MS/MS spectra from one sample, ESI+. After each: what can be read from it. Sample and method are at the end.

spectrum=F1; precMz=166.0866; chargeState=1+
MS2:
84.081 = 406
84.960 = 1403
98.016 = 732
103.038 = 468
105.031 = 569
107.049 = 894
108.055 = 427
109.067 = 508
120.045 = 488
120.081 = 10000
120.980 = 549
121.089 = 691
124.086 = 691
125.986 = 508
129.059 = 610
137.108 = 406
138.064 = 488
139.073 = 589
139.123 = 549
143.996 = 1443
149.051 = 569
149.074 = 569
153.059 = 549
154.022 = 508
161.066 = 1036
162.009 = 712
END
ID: Likely formula C9H11NO2 ([M+H]+, ion C9H12NO2+). Retention time: 3.4 min.
Possible structures for C9H11NO2 [M+H]+ (probability): Phenylalanine, NC(Cc1ccccc1)C(=O)O 25% | none of these 75%
Peak formulas, by exact mass: m/z 84.081 C5H10N+ (loss of C4H2O2) | m/z 107.049 C7H7O+ (loss of C2H5NO) | m/z 120.045 C7H6NO+ (loss of C2H6O) | m/z 120.081 C8H10N+ (loss of CH2O2) | m/z 139.073 C8H11O2+ (loss of HCN)

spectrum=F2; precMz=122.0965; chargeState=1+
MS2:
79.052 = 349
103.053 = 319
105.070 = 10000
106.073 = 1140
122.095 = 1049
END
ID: Ion formula C8H12N+; adduct and structure open. Likely class: Benzene and substituted derivatives. Retention time: 3.6 min.
Peak formulas, by exact mass: m/z 105.070 C8H9+ (loss of NH3) | m/z 122.095 precursor

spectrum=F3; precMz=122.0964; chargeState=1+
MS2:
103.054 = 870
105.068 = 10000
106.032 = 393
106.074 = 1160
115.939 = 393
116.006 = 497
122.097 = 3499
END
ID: Ion formula C8H12N+; adduct and structure open. Retention time: 4.7 min.
Peak formulas, by exact mass: m/z 105.068 C8H9+ (loss of NH3) | m/z 122.097 precursor

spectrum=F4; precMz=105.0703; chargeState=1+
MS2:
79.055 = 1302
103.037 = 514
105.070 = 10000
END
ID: Ion formula C8H9+; adduct and structure open. Retention time: 5.3 min.
Peak formulas, by exact mass: m/z 79.055 C6H7+ (loss of C2H2) | m/z 105.070 precursor

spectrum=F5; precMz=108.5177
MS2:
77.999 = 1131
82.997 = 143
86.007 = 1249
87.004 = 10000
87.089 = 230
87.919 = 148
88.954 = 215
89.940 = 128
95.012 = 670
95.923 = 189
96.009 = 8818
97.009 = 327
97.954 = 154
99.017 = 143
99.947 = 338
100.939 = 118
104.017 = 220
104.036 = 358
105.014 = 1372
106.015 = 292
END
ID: No annotation. Retention time: 10.1 min.

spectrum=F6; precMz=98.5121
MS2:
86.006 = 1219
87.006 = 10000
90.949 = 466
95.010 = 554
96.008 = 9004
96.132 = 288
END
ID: No confident match or formula. Retention time: 10.5 min.

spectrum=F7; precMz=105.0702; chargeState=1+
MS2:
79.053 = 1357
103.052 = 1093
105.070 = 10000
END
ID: Ion formula C8H9+; adduct and structure open. Retention time: 10.8 min.
Possible structures for C8H10O [M+H-H2O]+ (probability): 1-Phenylethanol, CC(O)c1ccccc1 25% | 1-ethenylcyclohexa-2,4-dien-1-ol, C=CC1(O)C=CC=CC1 4% | none of these 71%
Peak formulas, by exact mass: m/z 79.053 C6H7+ (loss of C2H2) | m/z 105.070 precursor

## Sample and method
Study organism: Escherichia coli
Acquired on: maXis 4G
Sample: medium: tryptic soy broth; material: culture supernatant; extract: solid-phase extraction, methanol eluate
Title: AMG Bloom Attack
Accession: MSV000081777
